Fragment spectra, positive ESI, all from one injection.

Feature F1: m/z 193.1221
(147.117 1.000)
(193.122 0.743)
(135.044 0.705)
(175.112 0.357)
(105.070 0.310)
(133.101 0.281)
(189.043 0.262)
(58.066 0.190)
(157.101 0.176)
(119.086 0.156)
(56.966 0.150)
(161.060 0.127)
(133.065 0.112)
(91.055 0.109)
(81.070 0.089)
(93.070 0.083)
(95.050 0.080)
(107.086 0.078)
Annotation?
The ion is C12H17O2+. Confidence 1.00. RT 256 s.
Assigned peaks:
  81.070: C6H9+
  91.055: C7H7+
  93.070: C7H9+
  95.050: C6H7O+ (C6H10O lost)
  105.070: C8H9+ (C4H8O2 lost)
  107.086: C8H11+ (C4H6O2 lost)
  119.086: C9H11+ (C3H6O2 lost)
  133.065: C9H9O+ (C3H8O lost)
  133.101: C10H13+ (C2H4O2 lost)
  135.044: C8H7O2+ (C4H10 lost)
  147.117: C11H15+ (CH2O2 lost)
  157.101: C12H13+ (2 H2O lost)
  175.112: C12H15O+ (H2O lost)
  193.122: precursor

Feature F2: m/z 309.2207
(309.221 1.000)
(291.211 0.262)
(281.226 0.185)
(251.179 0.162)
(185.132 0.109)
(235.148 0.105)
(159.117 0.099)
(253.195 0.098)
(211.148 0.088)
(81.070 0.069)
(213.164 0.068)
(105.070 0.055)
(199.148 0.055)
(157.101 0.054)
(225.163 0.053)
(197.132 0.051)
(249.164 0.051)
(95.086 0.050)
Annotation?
The ion is C22H29O+. Confidence 0.97. RT 241 s.
Assigned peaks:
  81.070: C6H9+
  95.086: C7H11+
  105.070: C8H9+
  157.101: C12H13+
  159.117: C12H15+
  185.132: C14H17+
  197.132: C15H17+
  199.148: C15H19+
  211.148: C16H19+ (C6H10O lost)
  213.164: C16H21+ (C6H8O lost)
  225.163: C17H21+ (C5H8O lost)
  235.148: C18H19+ (C4H10O lost)
  249.164: C19H21+ (C3H8O lost)
  251.179: C19H23+ (C3H6O lost)
  253.195: C19H25+ (C3H4O lost)
  281.226: C21H29+ (CO lost)
  291.211: C22H27+ (H2O lost)
  309.221: precursor

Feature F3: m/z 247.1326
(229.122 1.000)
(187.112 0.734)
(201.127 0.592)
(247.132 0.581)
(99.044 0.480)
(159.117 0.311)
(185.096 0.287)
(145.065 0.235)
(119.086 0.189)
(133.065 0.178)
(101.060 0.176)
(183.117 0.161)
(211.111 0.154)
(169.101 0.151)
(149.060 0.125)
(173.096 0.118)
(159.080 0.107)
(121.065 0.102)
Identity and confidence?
The ion is C15H19O3+. Confidence 1.00. RT 239 s.
Assigned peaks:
  99.044: C5H7O2+
  101.060: C5H9O2+
  119.086: C9H11+
  121.065: C8H9O+
  133.065: C9H9O+
  145.065: C10H9O+
  149.060: C9H9O2+ (C6H10O lost)
  159.080: C11H11O+ (C4H8O2 lost)
  159.117: C12H15+ (C3H4O3 lost)
  169.101: C13H13+ (C2H6O3 lost)
  173.096: C12H13O+ (C3H6O2 lost)
  183.117: C14H15+ (CH2O2 + H2O lost)
  185.096: C13H13O+ (C2H6O2 lost)
  187.112: C13H15O+ (C2H4O2 lost)
  201.127: C14H17O+ (CH2O2 lost)
  211.111: C15H15O+ (2 H2O lost)
  229.122: C15H17O2+ (H2O lost)
  247.132: precursor

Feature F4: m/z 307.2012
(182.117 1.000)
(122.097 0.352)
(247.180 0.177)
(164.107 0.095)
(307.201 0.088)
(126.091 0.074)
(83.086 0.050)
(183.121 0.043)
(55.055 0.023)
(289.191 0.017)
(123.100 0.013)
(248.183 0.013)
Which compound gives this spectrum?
Ion formula probably C17H27N2O3+. Confidence 0.51. RT 246 s.
Assigned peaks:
  83.086: C6H11+
  122.097: C8H12N+
  126.091: C7H12NO+
  164.107: C10H14NO+
  182.117: C10H16NO2+
  247.180: C15H23N2O+ (C2H4O2 lost)
  307.201: precursor

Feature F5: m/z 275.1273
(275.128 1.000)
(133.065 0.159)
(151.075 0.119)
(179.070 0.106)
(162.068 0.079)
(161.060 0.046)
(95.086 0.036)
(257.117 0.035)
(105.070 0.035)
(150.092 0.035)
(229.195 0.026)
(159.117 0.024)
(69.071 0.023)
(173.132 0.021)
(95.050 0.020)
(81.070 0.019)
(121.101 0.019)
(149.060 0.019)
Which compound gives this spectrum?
The ion is C16H19O4+. Confidence 1.00. RT 264 s.
Assigned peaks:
  69.071: C5H9+
  81.070: C6H9+
  95.050: C6H7O+
  95.086: C7H11+
  105.070: C8H9+
  121.101: C9H13+
  133.065: C9H9O+
  149.060: C9H9O2+
  151.075: C9H11O2+
  159.117: C12H15+
  161.060: C10H9O2+
  162.068: C10H10O2+•
  173.132: C13H17+
  179.070: C10H11O3+ (C6H8O lost)
  257.117: C16H17O3+ (H2O lost)
  275.128: precursor

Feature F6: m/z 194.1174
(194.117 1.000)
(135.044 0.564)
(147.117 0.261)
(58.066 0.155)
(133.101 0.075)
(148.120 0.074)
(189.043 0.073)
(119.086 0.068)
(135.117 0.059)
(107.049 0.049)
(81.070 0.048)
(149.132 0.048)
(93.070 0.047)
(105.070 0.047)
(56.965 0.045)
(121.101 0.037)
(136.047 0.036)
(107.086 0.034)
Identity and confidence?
The ion is C11H16NO2+. Confidence 1.00. RT 232 s.
Assigned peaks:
  58.066: C3H8N+
  81.070: C6H9+
  93.070: C7H9+
  105.070: C8H9+ (C3H7NO2 lost)
  107.049: C7H7O+ (C4H9NO lost)
  107.086: C8H11+ (C3H5NO2 lost)
  119.086: C9H11+ (C2H5NO2 lost)
  121.101: C9H13+ (C2H3NO2 lost)
  133.101: C10H13+ (CH3NO2 lost)
  135.044: C8H7O2+ (C3H9N lost)
  135.117: C10H15+ (CHNO2 lost)
  194.117: precursor
Possible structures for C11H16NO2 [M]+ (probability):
  (4-carboxyphenyl)methyl-trimethylazanium, C[N+](C)(C)Cc1ccc(C(=O)O)cc1, p=30%
  other, p=70%

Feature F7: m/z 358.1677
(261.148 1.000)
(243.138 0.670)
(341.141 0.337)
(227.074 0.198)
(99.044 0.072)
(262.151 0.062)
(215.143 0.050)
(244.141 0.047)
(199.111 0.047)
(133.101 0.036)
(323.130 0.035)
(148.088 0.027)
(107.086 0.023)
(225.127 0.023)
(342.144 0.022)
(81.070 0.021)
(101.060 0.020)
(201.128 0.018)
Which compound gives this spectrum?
The ion is C17H28NO5S+. Confidence 0.97. RT 265 s.
Assigned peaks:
  99.044: C5H7O2+
  199.111: C14H15O+
  215.143: C15H19O+
  227.074: C11H15O3S+
  243.138: C16H19O2+
  261.148: C16H21O3+ (CH7NO2S lost)
  341.141: C17H25O5S+ (NH3 lost)

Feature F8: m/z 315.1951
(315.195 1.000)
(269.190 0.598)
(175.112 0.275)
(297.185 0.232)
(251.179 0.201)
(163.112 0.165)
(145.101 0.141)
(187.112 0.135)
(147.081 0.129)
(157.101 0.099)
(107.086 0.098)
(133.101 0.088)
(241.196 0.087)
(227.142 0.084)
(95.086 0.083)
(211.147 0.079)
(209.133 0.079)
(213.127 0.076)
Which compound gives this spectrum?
The ion is C20H27O3+. Confidence 1.00. RT 236 s.
Assigned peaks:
  95.086: C7H11+
  107.086: C8H11+
  133.101: C10H13+
  145.101: C11H13+
  147.081: C10H11O+
  157.101: C12H13+
  163.112: C11H15O+
  175.112: C12H15O+
  187.112: C13H15O+
  209.133: C16H17+
  211.147: C16H19+
  213.127: C15H17O+
  241.196: C18H25+ (C2H2O3 lost)
  251.179: C19H23+ (CH2O2 + H2O lost)
  269.190: C19H25O+ (CH2O2 lost)
  297.185: C20H25O2+ (H2O lost)
  315.195: precursor

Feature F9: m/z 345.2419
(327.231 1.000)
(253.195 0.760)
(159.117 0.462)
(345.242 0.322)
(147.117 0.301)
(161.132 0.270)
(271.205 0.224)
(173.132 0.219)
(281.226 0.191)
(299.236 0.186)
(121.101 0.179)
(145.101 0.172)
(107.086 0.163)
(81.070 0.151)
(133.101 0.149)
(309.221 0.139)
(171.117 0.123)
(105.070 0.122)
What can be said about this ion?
The ion is C22H33O3+. Confidence 1.00. RT 241 s.
Assigned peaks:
  81.070: C6H9+
  105.070: C8H9+
  107.086: C8H11+
  121.101: C9H13+
  133.101: C10H13+
  145.101: C11H13+
  147.117: C11H15+
  159.117: C12H15+
  161.132: C12H17+
  171.117: C13H15+
  173.132: C13H17+
  253.195: C19H25+ (C3H8O3 lost)
  271.205: C19H27O+ (C3H6O2 lost)
  281.226: C21H29+ (CH2O2 + H2O lost)
  299.236: C21H31O+ (CH2O2 lost)
  309.221: C22H29O+ (2 H2O lost)
  327.231: C22H31O2+ (H2O lost)
  345.242: precursor

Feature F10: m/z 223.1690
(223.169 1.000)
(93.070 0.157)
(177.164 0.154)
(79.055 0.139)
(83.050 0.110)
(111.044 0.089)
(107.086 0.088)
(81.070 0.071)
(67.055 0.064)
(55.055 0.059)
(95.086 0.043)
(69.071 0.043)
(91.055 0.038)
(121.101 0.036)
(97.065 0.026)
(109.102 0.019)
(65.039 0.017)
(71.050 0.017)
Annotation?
The ion is C14H23O2+. Confidence 1.00. RT 243 s.
Assigned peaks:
  55.055: C4H7+
  65.039: C5H5+
  67.055: C5H7+
  69.071: C5H9+
  71.050: C4H7O+
  79.055: C6H7+
  81.070: C6H9+
  83.050: C5H7O+
  91.055: C7H7+
  93.070: C7H9+
  95.086: C7H11+
  97.065: C6H9O+
  107.086: C8H11+
  109.102: C8H13+
  111.044: C6H7O2+
  121.101: C9H13+
  177.164: C13H21+ (CH2O2 lost)
  223.169: precursor

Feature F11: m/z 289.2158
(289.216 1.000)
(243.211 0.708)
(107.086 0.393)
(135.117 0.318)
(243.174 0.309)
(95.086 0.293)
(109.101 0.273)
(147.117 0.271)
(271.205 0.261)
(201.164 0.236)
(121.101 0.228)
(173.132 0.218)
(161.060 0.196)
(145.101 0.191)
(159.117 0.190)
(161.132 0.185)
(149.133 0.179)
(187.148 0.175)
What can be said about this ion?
The ion is C19H29O2+. Confidence 1.00. RT 243 s.
Assigned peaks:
  95.086: C7H11+
  107.086: C8H11+
  109.101: C8H13+
  121.101: C9H13+
  135.117: C10H15+
  145.101: C11H13+
  147.117: C11H15+
  149.133: C11H17+
  159.117: C12H15+
  161.060: C10H9O2+
  161.132: C12H17+
  173.132: C13H17+
  187.148: C14H19+
  201.164: C15H21+ (C4H8O2 lost)
  243.174: C17H23O+ (C2H6O lost)
  243.211: C18H27+ (CH2O2 lost)
  271.205: C19H27O+ (H2O lost)
  289.216: precursor

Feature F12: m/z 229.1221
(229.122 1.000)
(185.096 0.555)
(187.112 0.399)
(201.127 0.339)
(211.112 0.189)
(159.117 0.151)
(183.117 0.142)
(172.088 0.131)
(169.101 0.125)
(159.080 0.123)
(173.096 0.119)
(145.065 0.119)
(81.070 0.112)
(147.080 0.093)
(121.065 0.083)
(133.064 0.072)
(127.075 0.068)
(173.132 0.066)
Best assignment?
Precursor ion composition C15H17O2+; no structure assigned. RT 238 s.
Assigned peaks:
  81.070: C6H9+
  121.065: C8H9O+
  127.075: C7H11O2+
  133.064: C9H9O+ (C6H8O lost)
  145.065: C10H9O+ (C5H8O lost)
  147.080: C10H11O+ (C5H6O lost)
  159.080: C11H11O+ (C4H6O lost)
  159.117: C12H15+ (C3H2O2 lost)
  169.101: C13H13+ (C2H4O2 lost)
  172.088: C12H12O+•
  173.096: C12H13O+ (C3H4O lost)
  173.132: C13H17+ (C2O2 lost)
  183.117: C14H15+ (CH2O2 lost)
  185.096: C13H13O+ (C2H4O lost)
  187.112: C13H15O+ (C2H2O lost)
  201.127: C14H17O+ (CO lost)
  211.112: C15H15O+ (H2O lost)
  229.122: precursor

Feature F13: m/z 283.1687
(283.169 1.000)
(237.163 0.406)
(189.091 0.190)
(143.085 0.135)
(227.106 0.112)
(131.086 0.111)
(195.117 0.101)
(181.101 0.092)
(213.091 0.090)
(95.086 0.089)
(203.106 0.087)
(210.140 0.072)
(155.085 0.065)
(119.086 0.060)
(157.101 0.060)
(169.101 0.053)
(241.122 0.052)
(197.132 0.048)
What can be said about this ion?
The ion is C19H23O2+. Confidence 0.90. RT 239 s.
Assigned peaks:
  95.086: C7H11+
  119.086: C9H11+
  131.086: C10H11+
  143.085: C11H11+
  155.085: C12H11+
  157.101: C12H13+
  169.101: C13H13+
  181.101: C14H13+
  189.091: C12H13O2+ (C7H10 lost)
  195.117: C15H15+ (C4H8O2 lost)
  197.132: C15H17+ (C4H6O2 lost)
  203.106: C13H15O2+ (C6H8 lost)
  210.140: C16H18+•
  213.091: C14H13O2+ (C5H10 lost)
  227.106: C15H15O2+ (C4H8 lost)
  237.163: C18H21+ (CH2O2 lost)
  241.122: C16H17O2+ (C3H6 lost)
  283.169: precursor

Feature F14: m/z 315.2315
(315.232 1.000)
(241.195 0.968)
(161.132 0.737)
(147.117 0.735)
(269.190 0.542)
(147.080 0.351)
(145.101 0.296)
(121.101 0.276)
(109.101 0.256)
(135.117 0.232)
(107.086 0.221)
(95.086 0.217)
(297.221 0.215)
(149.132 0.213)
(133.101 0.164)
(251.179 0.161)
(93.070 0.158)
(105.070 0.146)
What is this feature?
The ion is C21H31O2+. Confidence 1.00. RT 242 s.
Assigned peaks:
  93.070: C7H9+
  95.086: C7H11+
  105.070: C8H9+
  107.086: C8H11+
  109.101: C8H13+
  121.101: C9H13+
  133.101: C10H13+
  135.117: C10H15+
  145.101: C11H13+
  147.080: C10H11O+
  147.117: C11H15+
  149.132: C11H17+
  161.132: C12H17+
  241.195: C18H25+ (C3H6O2 lost)
  251.179: C19H23+ (C2H8O2 lost)
  269.190: C19H25O+ (C2H6O lost)
  297.221: C21H29O+ (H2O lost)
  315.232: precursor

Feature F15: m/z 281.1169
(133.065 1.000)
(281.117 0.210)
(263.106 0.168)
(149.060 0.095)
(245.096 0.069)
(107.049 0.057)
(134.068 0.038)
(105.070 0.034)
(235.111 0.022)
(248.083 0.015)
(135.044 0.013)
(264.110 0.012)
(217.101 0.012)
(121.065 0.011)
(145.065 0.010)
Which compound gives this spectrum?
The ion is C18H17O3+. Likely class: Furanoid lignans. Confidence 0.98. RT 253 s.
Assigned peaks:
  107.049: C7H7O+
  133.065: C9H9O+
  149.060: C9H9O2+
  245.096: C18H13O+ (2 H2O lost)
  263.106: C18H15O2+ (H2O lost)
  281.117: precursor
Possible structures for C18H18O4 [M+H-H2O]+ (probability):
  Enterolactone, O=C1OCC(Cc2cccc(O)c2)C1Cc1cccc(O)c1, p=30%
  other, p=70%

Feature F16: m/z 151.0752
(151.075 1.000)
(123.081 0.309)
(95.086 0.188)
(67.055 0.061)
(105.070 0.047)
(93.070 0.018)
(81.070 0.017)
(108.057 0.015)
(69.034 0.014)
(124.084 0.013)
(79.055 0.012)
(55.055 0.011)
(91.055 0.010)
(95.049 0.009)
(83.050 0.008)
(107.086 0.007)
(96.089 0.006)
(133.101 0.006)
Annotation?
C9H11O2+; most likely C9H10O2 as [M+H]+. No structure assigned. Confidence 0.72. RT 256 s.
Assigned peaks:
  67.055: C5H7+ (C4H4O2 lost)
  69.034: C4H5O+ (C5H6O lost)
  81.070: C6H9+ (C3H2O2 lost)
  93.070: C7H9+ (C2H2O2 lost)
  95.086: C7H11+ (C2O2 lost)
  105.070: C8H9+ (CH2O2 lost)
  123.081: C8H11O+ (CO lost)
  151.075: precursor
Possible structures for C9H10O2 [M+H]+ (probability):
  2-Ethyl-4-(2-furanyl)-2-propenal, CCC(C=O)=Cc1ccco1, p=12%
  2-methyl-3-(3-methylfuran-2-yl)prop-2-enal, CC(C=O)=Cc1occc1C, p=6%
  other, p=82%

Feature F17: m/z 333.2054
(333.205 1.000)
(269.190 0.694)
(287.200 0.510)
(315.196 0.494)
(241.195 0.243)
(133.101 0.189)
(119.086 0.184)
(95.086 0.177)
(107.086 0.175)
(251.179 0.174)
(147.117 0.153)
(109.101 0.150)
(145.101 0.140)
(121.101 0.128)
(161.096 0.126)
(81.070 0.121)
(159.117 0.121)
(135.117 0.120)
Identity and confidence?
C20H29O4+; most likely C20H28O4 as [M+H]+. No structure assigned. Confidence 0.93. RT 265 s.
Assigned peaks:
  81.070: C6H9+
  95.086: C7H11+
  107.086: C8H11+
  109.101: C8H13+
  119.086: C9H11+
  121.101: C9H13+
  133.101: C10H13+
  135.117: C10H15+
  145.101: C11H13+
  147.117: C11H15+
  159.117: C12H15+
  161.096: C11H13O+
  241.195: C18H25+ (C2H4O4 lost)
  251.179: C19H23+ (CH6O4 lost)
  269.190: C19H25O+ (CH2O2 + H2O lost)
  287.200: C19H27O2+ (CH2O2 lost)
  315.196: C20H27O3+ (H2O lost)
  333.205: precursor

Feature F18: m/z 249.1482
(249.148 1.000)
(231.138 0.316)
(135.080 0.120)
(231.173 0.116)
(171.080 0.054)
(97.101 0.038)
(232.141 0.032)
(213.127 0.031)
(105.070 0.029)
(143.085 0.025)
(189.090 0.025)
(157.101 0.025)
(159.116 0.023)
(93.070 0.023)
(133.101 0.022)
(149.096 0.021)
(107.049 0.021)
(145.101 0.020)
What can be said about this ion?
C15H21O3+; most likely C15H20O3 as [M+H]+. No structure assigned. Confidence 0.92. RT 236 s.
Assigned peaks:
  93.070: C7H9+
  97.101: C7H13+
  105.070: C8H9+
  107.049: C7H7O+
  133.101: C10H13+
  135.080: C9H11O+
  143.085: C11H11+
  145.101: C11H13+
  149.096: C10H13O+
  157.101: C12H13+ (C3H8O3 lost)
  159.116: C12H15+ (C3H6O3 lost)
  171.080: C12H11O+ (C3H10O2 lost)
  189.090: C12H13O2+ (C3H8O lost)
  213.127: C15H17O+ (2 H2O lost)
  231.138: C15H19O2+ (H2O lost)
  249.148: precursor

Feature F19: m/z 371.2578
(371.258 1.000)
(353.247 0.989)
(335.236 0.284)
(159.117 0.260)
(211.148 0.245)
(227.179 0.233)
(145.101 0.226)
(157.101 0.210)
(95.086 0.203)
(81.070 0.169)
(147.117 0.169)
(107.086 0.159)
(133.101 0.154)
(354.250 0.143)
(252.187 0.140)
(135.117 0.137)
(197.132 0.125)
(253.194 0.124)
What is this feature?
The ion is C24H35O3+. Likely class: Steroids and steroid derivatives. Confidence 1.00. RT 252 s.
Assigned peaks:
  81.070: C6H9+
  95.086: C7H11+
  107.086: C8H11+
  133.101: C10H13+
  135.117: C10H15+
  145.101: C11H13+
  147.117: C11H15+
  157.101: C12H13+
  159.117: C12H15+
  197.132: C15H17+
  211.148: C16H19+
  227.179: C17H23+
  252.187: C19H24+•
  335.236: C24H31O+ (2 H2O lost)
  353.247: C24H33O2+ (H2O lost)
  371.258: precursor

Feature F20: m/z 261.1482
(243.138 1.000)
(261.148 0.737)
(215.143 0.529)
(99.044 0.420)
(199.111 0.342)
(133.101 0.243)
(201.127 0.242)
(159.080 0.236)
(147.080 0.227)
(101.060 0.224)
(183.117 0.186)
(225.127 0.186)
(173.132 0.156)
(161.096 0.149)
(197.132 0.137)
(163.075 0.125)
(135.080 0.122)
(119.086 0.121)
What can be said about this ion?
C16H21O3+; most likely C16H20O3 as [M+H]+. No structure assigned. Confidence 0.81. RT 255 s.
Assigned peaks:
  99.044: C5H7O2+
  101.060: C5H9O2+
  119.086: C9H11+
  133.101: C10H13+
  135.080: C9H11O+
  147.080: C10H11O+
  159.080: C11H11O+
  161.096: C11H13O+
  163.075: C10H11O2+ (C6H10O lost)
  173.132: C13H17+ (C3H4O3 lost)
  183.117: C14H15+ (C2H6O3 lost)
  197.132: C15H17+ (CH2O2 + H2O lost)
  199.111: C14H15O+ (C2H6O2 lost)
  201.127: C14H17O+ (C2H4O2 lost)
  215.143: C15H19O+ (CH2O2 lost)
  225.127: C16H17O+ (2 H2O lost)
  243.138: C16H19O2+ (H2O lost)
  261.148: precursor
Possible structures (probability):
  CC(O)C=CC1C=CC(=O)C1=CCCCCCC(=O)O as [M+H-H2O]+, p=5%
  CC=CCC1C=CC(=O)C1=CCC1CCCC(=O)O1 as [M+H]+, p=5%
  other, p=90%

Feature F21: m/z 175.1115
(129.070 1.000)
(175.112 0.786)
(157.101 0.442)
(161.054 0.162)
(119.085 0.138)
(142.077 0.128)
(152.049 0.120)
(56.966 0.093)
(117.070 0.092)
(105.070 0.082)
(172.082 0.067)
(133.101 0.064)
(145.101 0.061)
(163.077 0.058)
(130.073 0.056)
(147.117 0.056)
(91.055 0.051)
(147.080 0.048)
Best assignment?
The ion is C12H15O+. Confidence 1.00. RT 239 s.
Assigned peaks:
  91.055: C7H7+ (C5H8O lost)
  105.070: C8H9+ (C4H6O lost)
  117.070: C9H9+ (C3H6O lost)
  119.085: C9H11+ (C3H4O lost)
  129.070: C10H9+ (C2H6O lost)
  133.101: C10H13+ (C2H2O lost)
  142.077: C11H10+•
  145.101: C11H13+ (CH2O lost)
  147.080: C10H11O+ (C2H4 lost)
  147.117: C11H15+ (CO lost)
  157.101: C12H13+ (H2O lost)
  175.112: precursor

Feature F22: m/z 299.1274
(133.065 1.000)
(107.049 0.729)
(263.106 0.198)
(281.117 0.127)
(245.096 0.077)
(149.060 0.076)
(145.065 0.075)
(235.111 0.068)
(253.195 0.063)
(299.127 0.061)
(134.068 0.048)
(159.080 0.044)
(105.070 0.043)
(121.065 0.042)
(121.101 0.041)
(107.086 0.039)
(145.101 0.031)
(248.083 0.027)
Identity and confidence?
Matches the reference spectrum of Enterolactone. Formula C18H18O4, ion [M+H]+, structure O=C1OCC(Cc2cccc(O)c2)C1Cc1cccc(O)c1. Class: Furanoid lignans. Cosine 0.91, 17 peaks. RT 253 s.
Assigned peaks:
  105.070: C8H9+
  107.049: C7H7O+ from *Cc1cccc(O)c1
  121.065: C8H9O+
  133.065: C9H9O+
  145.065: C10H9O+
  149.060: C9H9O2+
  159.080: C11H11O+
  235.111: C17H15O+ (CH2O2 + H2O lost)
  245.096: C18H13O+ (3 H2O lost)
  263.106: C18H15O2+ (2 H2O lost)
  281.117: C18H17O3+ (H2O lost)
  299.127: precursor

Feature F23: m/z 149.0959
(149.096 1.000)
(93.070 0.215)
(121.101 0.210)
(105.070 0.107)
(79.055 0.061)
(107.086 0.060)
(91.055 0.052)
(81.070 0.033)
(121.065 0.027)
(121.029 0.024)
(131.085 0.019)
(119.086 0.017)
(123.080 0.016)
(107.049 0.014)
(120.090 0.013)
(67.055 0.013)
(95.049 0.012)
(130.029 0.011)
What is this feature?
The ion is C10H13O+. Confidence 1.00. RT 243 s.
Assigned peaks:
  67.055: C5H7+ (C5H6O lost)
  79.055: C6H7+ (C4H6O lost)
  81.070: C6H9+ (C4H4O lost)
  91.055: C7H7+ (C3H6O lost)
  93.070: C7H9+ (C3H4O lost)
  95.049: C6H7O+ (C4H6 lost)
  105.070: C8H9+ (C2H4O lost)
  107.049: C7H7O+ (C3H6 lost)
  107.086: C8H11+ (C2H2O lost)
  119.086: C9H11+ (CH2O lost)
  121.065: C8H9O+ (C2H4 lost)
  121.101: C9H13+ (CO lost)
  123.080: C8H11O+ (C2H2 lost)
  131.085: C10H11+ (H2O lost)
  149.096: precursor

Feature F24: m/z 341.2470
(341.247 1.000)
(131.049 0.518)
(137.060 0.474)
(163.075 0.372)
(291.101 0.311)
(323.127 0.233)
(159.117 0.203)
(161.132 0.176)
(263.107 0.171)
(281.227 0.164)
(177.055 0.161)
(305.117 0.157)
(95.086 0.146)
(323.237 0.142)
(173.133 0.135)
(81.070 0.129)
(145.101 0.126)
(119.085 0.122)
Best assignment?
The ion is C23H33O2+. Likely class: Steroids and steroid derivatives. Confidence 0.99. RT 247 s.
Assigned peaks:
  81.070: C6H9+
  95.086: C7H11+
  119.085: C9H11+
  131.049: C9H7O+
  137.060: C8H9O2+
  145.101: C11H13+
  159.117: C12H15+
  161.132: C12H17+
  163.075: C10H11O2+
  173.133: C13H17+
  281.227: C21H29+ (C2H4O2 lost)
  323.237: C23H31O+ (H2O lost)
  341.247: precursor

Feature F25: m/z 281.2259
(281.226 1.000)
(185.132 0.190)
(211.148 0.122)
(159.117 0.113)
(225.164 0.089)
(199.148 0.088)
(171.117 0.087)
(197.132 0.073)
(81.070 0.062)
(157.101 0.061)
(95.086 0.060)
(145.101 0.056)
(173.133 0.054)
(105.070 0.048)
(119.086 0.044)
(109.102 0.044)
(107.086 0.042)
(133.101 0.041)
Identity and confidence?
The ion is C21H29+. Confidence 1.00. RT 242 s.
Assigned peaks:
  81.070: C6H9+
  95.086: C7H11+
  105.070: C8H9+
  107.086: C8H11+
  109.102: C8H13+
  119.086: C9H11+
  133.101: C10H13+
  145.101: C11H13+
  157.101: C12H13+
  159.117: C12H15+
  171.117: C13H15+
  173.133: C13H17+
  185.132: C14H17+ (C7H12 lost)
  197.132: C15H17+ (C6H12 lost)
  199.148: C15H19+ (C6H10 lost)
  211.148: C16H19+ (C5H10 lost)
  225.164: C17H21+ (C4H8 lost)
  281.226: precursor

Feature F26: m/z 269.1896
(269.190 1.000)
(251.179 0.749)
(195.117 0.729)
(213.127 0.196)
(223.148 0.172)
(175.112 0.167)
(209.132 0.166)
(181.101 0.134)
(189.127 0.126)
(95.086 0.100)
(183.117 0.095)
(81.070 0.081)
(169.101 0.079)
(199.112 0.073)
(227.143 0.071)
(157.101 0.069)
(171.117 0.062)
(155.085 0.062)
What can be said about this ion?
The ion is C19H25O+. Confidence 1.00. RT 263 s.
Assigned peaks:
  81.070: C6H9+
  95.086: C7H11+
  155.085: C12H11+
  157.101: C12H13+
  169.101: C13H13+
  171.117: C13H15+ (C6H10O lost)
  175.112: C12H15O+ (C7H10 lost)
  181.101: C14H13+ (C5H12O lost)
  183.117: C14H15+ (C5H10O lost)
  189.127: C13H17O+ (C6H8 lost)
  195.117: C15H15+ (C4H10O lost)
  199.112: C14H15O+ (C5H10 lost)
  209.132: C16H17+ (C3H8O lost)
  213.127: C15H17O+ (C4H8 lost)
  223.148: C17H19+ (C2H6O lost)
  227.143: C16H19O+ (C3H6 lost)
  251.179: C19H23+ (H2O lost)
  269.190: precursor

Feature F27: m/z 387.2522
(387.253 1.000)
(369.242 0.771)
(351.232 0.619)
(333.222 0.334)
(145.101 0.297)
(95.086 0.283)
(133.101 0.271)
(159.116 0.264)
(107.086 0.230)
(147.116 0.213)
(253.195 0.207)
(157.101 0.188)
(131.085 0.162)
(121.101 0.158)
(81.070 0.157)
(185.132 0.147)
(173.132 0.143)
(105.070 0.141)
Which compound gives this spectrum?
The ion is C24H35O4+. Likely class: Steroids and steroid derivatives. Confidence 1.00. RT 247 s.
Assigned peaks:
  81.070: C6H9+
  95.086: C7H11+
  105.070: C8H9+
  107.086: C8H11+
  121.101: C9H13+
  131.085: C10H11+
  133.101: C10H13+
  145.101: C11H13+
  147.116: C11H15+
  157.101: C12H13+
  159.116: C12H15+
  173.132: C13H17+
  185.132: C14H17+
  253.195: C19H25+
  333.222: C24H29O+ (3 H2O lost)
  351.232: C24H31O2+ (2 H2O lost)
  369.242: C24H33O3+ (H2O lost)
  387.253: precursor
Possible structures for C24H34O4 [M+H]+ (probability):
  CC(C=CC(=O)O)C1CCC2C3C(=O)C=C4CC(O)CCC4(C)C3CCC12C (in silico), p=9%
  CC(C=CC(=O)O)C1CCC2C3CC(=O)C4CC(=O)CCC4(C)C3CCC12C (in silico), p=5%
  other, p=86%

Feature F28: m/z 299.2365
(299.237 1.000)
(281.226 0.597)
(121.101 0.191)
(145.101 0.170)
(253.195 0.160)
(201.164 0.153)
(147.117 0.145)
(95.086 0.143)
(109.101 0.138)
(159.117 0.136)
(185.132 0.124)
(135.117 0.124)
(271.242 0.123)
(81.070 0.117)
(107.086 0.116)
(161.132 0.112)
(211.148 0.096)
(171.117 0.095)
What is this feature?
The ion is C21H31O+. Likely class: Steroids and steroid derivatives. Confidence 1.00. RT 241 s.
Assigned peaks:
  81.070: C6H9+
  95.086: C7H11+
  107.086: C8H11+
  109.101: C8H13+
  121.101: C9H13+
  135.117: C10H15+
  145.101: C11H13+
  147.117: C11H15+
  159.117: C12H15+
  161.132: C12H17+
  171.117: C13H15+
  185.132: C14H17+
  201.164: C15H21+ (C6H10O lost)
  211.148: C16H19+ (C5H12O lost)
  253.195: C19H25+ (C2H6O lost)
  271.242: C20H31+ (CO lost)
  281.226: C21H29+ (H2O lost)
  299.237: precursor

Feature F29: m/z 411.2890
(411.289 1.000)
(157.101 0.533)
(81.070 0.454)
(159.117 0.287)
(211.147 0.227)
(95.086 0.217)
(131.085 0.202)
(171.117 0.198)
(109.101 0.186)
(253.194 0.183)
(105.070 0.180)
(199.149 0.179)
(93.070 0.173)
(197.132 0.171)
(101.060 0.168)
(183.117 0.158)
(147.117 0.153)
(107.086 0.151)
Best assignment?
The ion is C27H39O3+. Likely class: Steroids and steroid derivatives. Confidence 1.00. RT 240 s.
Assigned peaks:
  81.070: C6H9+
  93.070: C7H9+
  95.086: C7H11+
  101.060: C5H9O2+
  105.070: C8H9+
  107.086: C8H11+
  109.101: C8H13+
  131.085: C10H11+
  147.117: C11H15+
  157.101: C12H13+
  159.117: C12H15+
  171.117: C13H15+
  183.117: C14H15+
  197.132: C15H17+
  199.149: C15H19+
  211.147: C16H19+
  411.289: precursor

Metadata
Source: Rattus norvegicus
Acquired on: Q Exactive
Time: time point 2
Treatment: prebiotic diet (GOS and polydextrose)
Extract: methanol-water methanol-water (1:1)
Method: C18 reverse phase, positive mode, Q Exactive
Latitude and longitude as deposited: 42.06 N, 87.67 W
Material: feces
Strain: Sprague Dawley
Project: ONR Primary - Stool and Plasma
Tags: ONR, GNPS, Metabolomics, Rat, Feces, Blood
